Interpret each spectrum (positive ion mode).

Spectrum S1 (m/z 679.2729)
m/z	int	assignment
55.055	23	C4H7+
83.049	100	C5H7O+
105.070	19	C8H9+
119.084	17	C9H11+
155.085	15	C12H11+
197.095	14	C14H13O+
199.075	15	C13H11O2+
211.076	14
213.089	28	C14H13O2+
223.074	58	C15H11O2+
225.090	54
237.090	20	C16H13O2+
239.077	19
241.085	52	C15H13O3+
349.153	18
363.168	27
365.165	21
373.154	14	C28H21O+
377.150	21	C27H21O2+
381.177	29
391.167	43	C28H23O2+
392.168	20	C17H28O10+•
393.174	23	C17H29O10+
395.160	17	C27H23O3+
409.176	61	C28H25O3+
410.180	20
419.162	43
427.185	16	C28H27O4+
437.172	91	C29H25O4+
438.175	28
447.156	18
455.182	30	C29H27O5+
465.166	48
466.171	18
483.179	43	C30H27O6+ (C7H16O6 lost)
484.180	16
C37H43O12+; most likely C37H42O12 as [M+H]+. No structure assigned. Class: Prenol lipids. Estimated probability 0.97. RT = 1004 s.
Candidates for C37H42O12 [M+H]+, with the chance of each: Sarcandrolide D, CC=C(C)C(=O)OCC1(O)C2CC2C2(C)C3CC4(O)C5=C(C6=C(C)C(=O)OC6(O)C(O)C5(C)C5CC54)C34OC(=O)C(COC(C)=O)=C4CC12, p=10%; something else, p=90%

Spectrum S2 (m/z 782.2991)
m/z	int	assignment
99.041	10
167.082	13
169.098	12
197.092	17
213.083	15
223.072	24
225.090	100
226.092	15
227.106	16	C15H15O2+
237.088	15	C16H13O2+
241.084	33	C15H13O3+
255.095	11
359.137	12	C19H21NO6+•
363.162	11	C16H27O9+
373.151	20	C20H23NO6+•
375.178	15	C21H27O6+
391.166	42	C28H23O2+
392.169	18
393.178	11	C20H27NO7+•
405.136	11	C17H25O11+
409.175	22	C28H25O3+
410.176	13
419.164	41
420.161	15
429.138	11	C19H25O11+
437.169	74
438.171	28
447.159	27
455.176	30
456.181	11
465.169	48	C30H25O5+
466.160	28
475.186	11
483.177	56	C30H27O6+
484.176	32
497.179	13	C27H29O9+
The ion is C40H48NO15+. Class: Prenol lipids. Estimated probability 0.92. RT = 947 s

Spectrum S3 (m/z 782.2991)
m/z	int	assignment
167.086	10	C13H11+
197.094	10	C14H13O+
211.076	10
213.090	20	C14H13O2+
223.074	42	C15H11O2+
225.090	94
226.093	12
227.100	8
237.090	10	C16H13O2+
241.085	26	C15H13O3+
255.104	8
349.159	9	C26H21O+
363.171	18	C27H23O+
373.157	12	C28H21O+
375.169	11	C20H25NO6+•
381.181	11	C27H25O2+
391.166	43	C28H23O2+
392.170	16
393.179	14	C20H27NO7+•
401.149	18	C29H21O2+
402.160	8	C14H28NO12+
409.177	32	C28H25O3+
410.179	12
419.161	50	C29H23O3+
420.168	15	C14H30NO13+
421.171	8
437.172	100	C29H25O4+
438.174	28
447.157	36
448.157	13
455.184	20	C29H27O5+
465.166	78	C30H25O5+
466.168	28
483.177	52	C30H27O6+
484.181	13
497.195	8
The ion is C40H48NO15+. Class: Prenol lipids. Estimated probability 0.92. RT = 925 s

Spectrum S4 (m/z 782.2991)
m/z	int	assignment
211.076	9	C14H11O2+
223.072	29
225.090	91
226.096	16
241.082	20
317.070	9	C9H17O12+
359.145	15	C20H23O6+
375.164	10	C17H27O9+
391.168	30	C28H23O2+
392.167	15	C20H26NO7+
393.165	11
401.148	19
403.159	10	C18H27O10+
409.183	18	C21H29O8+
419.163	34	C29H23O3+
420.166	12
421.185	11	C22H29O8+
437.170	42	C29H25O4+
438.180	24	C14H32NO14+
447.156	42
448.157	16
455.183	24	C29H27O5+
456.177	9	C28H26NO5+
465.164	100	C30H25O5+
466.177	29	C15H32NO15+
481.163	16	C30H25O6+
483.177	97	C30H27O6+
484.185	34	C30H28O6+•
497.202	14	C24H33O11+
553.178	23	C25H31NO13+•
571.195	16
599.196	18	C27H35O15+ (C13H13N lost)
697.218	24
698.223	12	C38H36NO12+ (C2H12O3 lost)
715.228	35
716.229	12
The ion is C40H48NO15+. Class: Prenol lipids. Estimated probability 0.92. RT = 948 s

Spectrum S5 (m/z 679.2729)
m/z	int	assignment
83.051	23
105.066	8
111.091	12
213.087	8
217.084	10	C13H13O3+
223.075	21	C15H11O2+
225.090	21
239.091	8	C12H15O5+
241.085	17	C15H13O3+
259.101	12	C8H19O9+
365.171	10	C23H25O4+
381.176	18	C16H29O10+
391.164	24
393.172	18	C17H29O10+
395.159	10	C27H23O3+
409.176	36	C28H25O3+
410.175	12
419.159	38
420.161	9
421.180	11	C29H25O3+
423.157	12	C28H23O4+
427.188	8	C28H27O4+
437.173	100	C29H25O4+
438.178	22
439.181	9
447.161	13	C23H27O9+
455.181	23	C29H27O5+
456.185	12
465.166	60
466.171	19
483.178	94	C30H27O6+ (C7H16O6 lost)
484.184	37
583.224	8
643.251	12	C37H39O10+ (2 H2O lost)
644.259	8
679.283	10
C37H43O12+; most likely C37H42O12 as [M+H]+. No structure assigned. Class: Prenol lipids. Estimated probability 0.97. RT = 997 s.
Candidates for C37H42O12 [M+H]+, with the chance of each: Sarcandrolide D, CC=C(C)C(=O)OCC1(O)C2CC2C2(C)C3CC4(O)C5=C(C6=C(C)C(=O)OC6(O)C(O)C5(C)C5CC54)C34OC(=O)C(COC(C)=O)=C4CC12, p=10%; something else, p=90%

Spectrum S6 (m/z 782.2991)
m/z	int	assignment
223.073	23	C15H11O2+
225.092	60
226.094	12
241.084	14	C15H13O3+
267.104	8	C10H19O8+
359.146	8	C20H23O6+
391.161	23	C20H25NO7+•
392.177	7	C13H30NO12+
393.182	9	C28H25O2+
409.176	11	C28H25O3+
419.164	24
420.180	7	C25H26NO5+
427.178	10	C17H31O12+
429.145	10	C30H21O3+
437.171	50	C29H25O4+
438.176	16
447.154	29
448.165	9	C15H30NO14+
453.174	9	C22H29O10+
455.188	14	C22H31O10+
456.189	8
465.165	73	C30H25O5+
466.170	25
479.183	12	C31H27O5+
483.178	100	C30H27O6+
484.178	32
497.193	10	C31H29O6+
498.197	9	C23H32NO11+
553.187	10	C26H33O13+
554.188	9	C25H32NO13+
571.197	9
599.181	16	C26H33NO15+•
697.230	17	C39H37O12+ (CH11NO3 lost)
698.227	11	C39H38O12+•
715.231	24	C39H39O13+ (CH9NO2 lost)
716.245	10	C39H40O13+•
The ion is C40H48NO15+. Class: Prenol lipids. Estimated probability 0.92. RT = 946 s

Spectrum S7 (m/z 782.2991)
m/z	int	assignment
107.048	12	C7H7O+
211.069	12
213.076	12	C10H13O5+
223.073	24	C15H11O2+
225.089	69
227.101	12
291.158	13	C17H23O4+
331.146	12	C26H19+
359.144	30	C27H19O+
391.165	32	C28H23O2+
392.165	14
393.176	16
401.151	13	C29H21O2+
405.158	12	C14H29O13+
419.162	39	C29H23O3+
429.155	12
437.174	46	C29H25O4+
438.175	16
447.158	65
448.160	15
455.184	21	C29H27O5+
465.168	100	C30H25O5+
466.175	25	C15H32NO15+
483.178	88	C30H27O6+
484.183	30
485.177	17	C26H29O9+
497.195	15
513.182	19
515.206	16
553.181	18
571.174	12	C29H31O12+
599.192	21	C27H35O15+ (C13H13N lost)
697.222	33	C39H37O12+ (CH11NO3 lost)
698.226	12
715.237	23	C39H39O13+ (CH9NO2 lost)
716.238	13	C39H40O13+•
The ion is C40H48NO15+. Class: Prenol lipids. Estimated probability 0.92. RT = 950 s

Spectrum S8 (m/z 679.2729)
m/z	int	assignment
55.055	26	C4H7+
83.050	97	C5H7O+
119.085	17	C9H11+
155.085	20	C12H11+
199.077	17
211.075	18	C14H11O2+
213.088	33
223.075	70	C15H11O2+
225.090	66
226.093	18
237.091	20	C16H13O2+
239.068	23	C15H11O3+
241.084	61	C15H13O3+
349.150	21	C15H25O9+
363.167	35
365.167	22
377.155	27	C20H25O7+
381.177	33
391.166	55	C28H23O2+
392.169	20
393.177	31
395.164	19	C27H23O3+
409.176	60	C28H25O3+
410.181	20
419.162	41
420.164	18
421.174	20	C29H25O3+
427.185	21	C28H27O4+
437.172	100	C29H25O4+
438.174	33
447.154	29
455.180	33	C29H27O5+
465.166	49
466.172	18
483.177	57	C30H27O6+ (C7H16O6 lost)
484.182	20
C37H43O12+; most likely C37H42O12 as [M+H]+. No structure assigned. Class: Prenol lipids. Estimated probability 0.97. RT = 1009 s.
Candidates for C37H42O12 [M+H]+, with the chance of each: Sarcandrolide D, CC=C(C)C(=O)OCC1(O)C2CC2C2(C)C3CC4(O)C5=C(C6=C(C)C(=O)OC6(O)C(O)C5(C)C5CC54)C34OC(=O)C(COC(C)=O)=C4CC12, p=10%; something else, p=90%

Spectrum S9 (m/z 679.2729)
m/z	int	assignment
55.055	24
83.050	100	C5H7O+
105.070	20	C8H9+
119.084	34	C9H11+
197.095	18	C14H13O+
199.075	26	C13H11O2+
211.072	22
213.090	42	C14H13O2+
223.074	63	C15H11O2+
225.089	57
237.089	21	C16H13O2+
241.085	65	C15H13O3+
335.152	21
349.157	23	C26H21O+
363.163	37	C16H27O9+
365.167	20
375.169	19
376.146	21	C27H20O2+•
377.152	23	C27H21O2+
381.180	32	C27H25O2+
391.164	42	C28H23O2+
392.166	22	C17H28O10+•
393.175	30	C17H29O10+
395.158	19
409.178	62	C28H25O3+
419.163	53
423.153	20
427.187	24	C28H27O4+
437.171	79	C29H25O4+
438.174	30
447.157	24
455.179	26
465.169	55
466.171	21
483.176	54	C30H27O6+ (C7H16O6 lost)
484.188	19
C37H43O12+; most likely C37H42O12 as [M+H]+. No structure assigned. Class: Prenol lipids. Estimated probability 0.96. RT = 999 s.
Candidates for C37H42O12 [M+H]+, with the chance of each: Sarcandrolide D, CC=C(C)C(=O)OCC1(O)C2CC2C2(C)C3CC4(O)C5=C(C6=C(C)C(=O)OC6(O)C(O)C5(C)C5CC54)C34OC(=O)C(COC(C)=O)=C4CC12, p=10%; something else, p=90%

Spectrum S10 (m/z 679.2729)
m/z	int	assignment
83.049	31	C5H7O+
155.084	7	C12H11+
213.087	14
223.074	23	C15H11O2+
225.091	22
241.083	22	C15H13O3+
259.095	12	C15H15O4+
349.158	7	C26H21O+
363.167	10
365.182	7	C16H29O9+
375.169	7
377.151	9	C27H21O2+
381.179	11
391.163	22
392.168	7
393.180	11	C28H25O2+
395.163	7	C27H23O3+
405.142	8
409.177	32	C28H25O3+
410.183	13	C28H26O3+•
419.164	23
420.165	7
421.174	9
423.161	11	C21H27O9+
427.185	7
437.173	77	C29H25O4+
438.181	22	C29H26O4+•
439.185	9
447.154	18
455.183	28	C29H27O5+
456.191	9
465.166	49
466.170	20
483.178	100	C30H27O6+ (C7H16O6 lost)
484.180	31
643.252	15	C37H39O10+ (2 H2O lost)
C37H43O12+; most likely C37H42O12 as [M+H]+. No structure assigned. Class: Prenol lipids. Estimated probability 0.98. RT = 999 s.
Candidates for C37H42O12 [M+H]+, with the chance of each: Sarcandrolide D, CC=C(C)C(=O)OCC1(O)C2CC2C2(C)C3CC4(O)C5=C(C6=C(C)C(=O)OC6(O)C(O)C5(C)C5CC54)C34OC(=O)C(COC(C)=O)=C4CC12, p=10%; something else, p=90%

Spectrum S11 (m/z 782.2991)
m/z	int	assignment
99.044	17	C5H7O2+
105.071	22
155.084	33	C12H11+
167.084	34	C13H11+
169.100	18	C13H13+
185.094	20
197.096	36	C14H13O+
209.092	16
211.074	29	C14H11O2+
213.090	33	C14H13O2+
223.076	58
224.082	16
225.091	100
226.091	23
237.090	26	C16H13O2+
241.085	38	C15H13O3+
345.159	20	C27H21+
347.154	19	C12H27O11+
349.151	20	C18H23NO6+•
363.174	37	C27H23O+
373.156	28	C28H21O+
375.166	17
377.148	20	C19H23NO7+•
381.179	25	C19H27NO7+•
391.165	68	C28H23O2+
392.170	22
401.149	20	C29H21O2+
409.177	53	C28H25O3+
419.162	58	C29H23O3+
420.160	17
437.173	80	C29H25O4+
438.176	25
447.159	23	C23H27O9+
455.180	16	C29H27O5+
465.167	36	C30H25O5+
483.178	27	C30H27O6+
The ion is C40H48NO15+. Class: Prenol lipids. Estimated probability 0.97. RT = 925 s

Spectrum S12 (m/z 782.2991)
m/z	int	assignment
167.082	33
169.102	15	C13H13+
185.055	16
197.096	18	C14H13O+
213.089	47	C14H13O2+
223.076	57	C15H11O2+
224.079	22
225.089	100
239.096	16
241.082	26
253.085	16	C16H13O3+
293.122	15	C12H21O8+
345.157	19	C19H23NO5+•
349.155	24	C26H21O+
359.147	16	C20H23O6+
363.173	37	C27H23O+
373.160	23	C21H25O6+
376.147	21
377.150	22	C27H21O2+
379.158	26	C16H27O10+
381.175	22	C16H29O10+
391.167	46	C28H23O2+
392.169	17
393.175	23	C17H29O10+
401.151	16	C29H21O2+
409.174	43	C20H27NO8+•
419.154	36	C18H27O11+
420.158	23	C28H22NO3+
429.142	20
437.174	74	C29H25O4+
438.172	26	C21H28NO9+
439.179	17
447.162	18	C23H27O9+
448.147	28	C26H24O7+•
465.167	41	C30H25O5+
483.179	20	C30H27O6+
The ion is C40H48NO15+. Class: Prenol lipids. Estimated probability 0.97. RT = 945 s

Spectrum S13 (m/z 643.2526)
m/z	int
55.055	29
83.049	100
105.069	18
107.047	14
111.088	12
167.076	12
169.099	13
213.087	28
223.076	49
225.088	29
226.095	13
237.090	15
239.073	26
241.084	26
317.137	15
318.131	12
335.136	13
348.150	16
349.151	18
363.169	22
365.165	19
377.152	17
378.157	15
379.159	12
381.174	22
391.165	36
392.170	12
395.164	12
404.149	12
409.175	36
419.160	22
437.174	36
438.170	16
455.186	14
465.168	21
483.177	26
Not annotated. RT = 1002 s

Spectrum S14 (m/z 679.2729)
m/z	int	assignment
83.050	77	C5H7O+
105.069	27	C8H9+
155.088	21
157.099	27
197.089	22
199.076	28
213.090	31	C14H13O2+
223.074	55	C15H11O2+
225.090	96
227.102	34
237.087	27
239.072	30
241.085	70	C15H13O3+
285.092	21
317.128	22	C25H17+
319.103	21
335.164	23	C22H23O3+
350.166	25	C26H22O+•
363.149	37	C12H27O12+
365.164	22
377.148	30
378.157	23	C27H22O2+•
381.183	33	C27H25O2+
391.164	49	C28H23O2+
392.169	26
393.179	45
394.171	24
409.174	51
419.165	52	C22H27O8+
420.165	22
437.170	100	C29H25O4+
438.173	31
455.185	35
465.169	65
483.178	49	C30H27O6+ (C7H16O6 lost)
484.178	22
C37H43O12+; most likely C37H42O12 as [M+H]+. No structure assigned. Class: Prenol lipids. Estimated probability 0.94. RT = 998 s.
Candidates for C37H42O12 [M+H]+, with the chance of each: Sarcandrolide D, CC=C(C)C(=O)OCC1(O)C2CC2C2(C)C3CC4(O)C5=C(C6=C(C)C(=O)OC6(O)C(O)C5(C)C5CC54)C34OC(=O)C(COC(C)=O)=C4CC12, p=10%; something else, p=90%

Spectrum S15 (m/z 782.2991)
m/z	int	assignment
213.094	10	C7H17O7+
223.078	15
225.089	100
226.094	15
241.085	26	C15H13O3+
329.109	8
391.167	17	C28H23O2+
409.173	18	C20H27NO8+•
419.167	38	C22H27O8+
420.160	9	C28H22NO3+
421.174	9	C29H25O3+
437.173	56	C29H25O4+
438.173	21	C21H28NO9+
447.157	33
448.146	11	C26H24O7+•
455.184	28	C29H27O5+
465.166	91	C30H25O5+
466.169	37
466.267	8
483.178	100	C30H27O6+
484.180	31
497.187	11
513.191	8
515.212	10	C24H35O12+
531.193	8
553.179	13	C25H31NO13+•
554.183	9	C25H32NO13+
563.199	8
571.197	14
599.195	14	C27H35O15+ (C13H13N lost)
600.185	10	C26H34NO15+ (C14H14 lost)
697.218	21
715.237	25	C39H39O13+ (CH9NO2 lost)
716.241	14	C39H40O13+•
729.234	15
782.291	12	C40H48NO15+ precursor
The ion is C40H48NO15+. Class: Prenol lipids. Estimated probability 0.92. RT = 945 s

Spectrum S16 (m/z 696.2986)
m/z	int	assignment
55.055	22	C4H7+
83.049	100	C5H7O+
105.069	20	C8H9+
119.084	25	C9H11+
131.085	13	C10H11+
155.084	15	C12H11+
169.099	17
197.092	12
211.080	14	C7H15O7+
213.088	29
223.074	50	C15H11O2+
225.088	40
239.070	13	C15H11O3+
241.086	32	C15H13O3+
319.108	16	C24H15O+
335.155	15
347.147	13	C19H23O6+
348.157	13	C22H22NO3+
349.156	17	C26H21O+
363.162	31	C16H27O9+
365.173	17	C23H25O4+
375.167	12	C20H25NO6+•
376.149	13	C20H24O7+•
377.152	24	C27H21O2+
378.161	15	C12H28NO12+
381.174	20	C16H29O10+
391.166	32
393.180	21	C28H25O2+
395.167	13	C20H27O8+
409.177	32	C28H25O3+
419.159	30
437.173	39
438.179	17
455.182	14	C29H27O5+
465.163	17	C22H27NO10+•
483.180	20
The ion is C37H46NO12+. Class: Prenol lipids. Estimated probability 0.96. RT = 1010 s

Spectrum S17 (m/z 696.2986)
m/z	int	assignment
55.055	22
83.050	75	C5H7O+
213.089	32	C14H13O2+
221.092	23
223.084	50	C11H13NO4+•
225.090	38
239.072	30
241.085	32	C15H13O3+
259.098	23	C18H13NO+•
295.094	22	C18H15O4+
307.150	21	C17H23O5+
319.091	21	C12H17NO9+•
351.129	38
363.160	22
365.155	29	C26H21O2+
367.173	27	C19H27O7+
377.145	26
381.172	31	C16H29O10+
391.168	43
393.183	40	C28H25O2+
395.163	20	C27H23O3+
408.158	20
409.177	99	C28H25O3+
410.182	21
419.156	65	C21H25NO8+•
427.176	27
437.175	83	C22H29O9+
438.177	40
439.183	32	C21H29NO9+•
441.171	26	C21H29O10+
447.156	35
455.184	60	C29H27O5+
465.163	99	C22H27NO10+•
466.162	32	C26H26O8+•
483.173	100	C22H29NO11+•
484.177	60	C22H30NO11+
The ion is C37H46NO12+. Class: Prenol lipids. Estimated probability 0.97. RT = 1016 s

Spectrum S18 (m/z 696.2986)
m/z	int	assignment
55.055	28	C4H7+
83.049	100	C5H7O+
105.068	23
119.084	24	C9H11+
169.100	16	C13H13+
197.095	17	C14H13O+
199.080	13	C6H15O7+
213.091	28	C14H13O2+
223.073	46	C15H11O2+
225.091	41
237.088	16	C16H13O2+
241.085	39	C15H13O3+
321.152	13	C14H25O8+
333.141	15	C14H23NO8+•
335.149	19
337.151	14	C17H23NO6+•
349.156	18	C26H21O+
363.165	32	C16H27O9+
365.171	22	C23H25O4+
367.168	17	C26H23O2+
373.151	14	C20H23NO6+•
376.146	14	C12H26NO12+
377.154	21	C27H21O2+
378.157	16	C12H28NO12+
381.180	28	C27H25O2+
391.167	37
392.168	15
393.182	22	C28H25O2+
395.173	15	C23H25NO5+•
409.175	41	C28H25O3+
419.157	29	C21H25NO8+•
437.173	49
438.174	17
455.180	21	C29H27O5+
465.166	21
483.176	23
The ion is C37H46NO12+. Class: Prenol lipids. Estimated probability 0.96. RT = 1005 s

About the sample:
Species: Sarcandra hainanensis
Instrument: 6520B Q-TOF LC/MS
Preparation in this study: Plant extract analysed by UPLC-MS/MS on an Agilent 6520B Q-TOF in positive mode, with separate acquisitions for precursor ranges 200-400, 400-600 and 600-1000.
Sample: material: plant extract
Title: UPLC-MS/MS data of Sarcandra hainanensis extract
Accession: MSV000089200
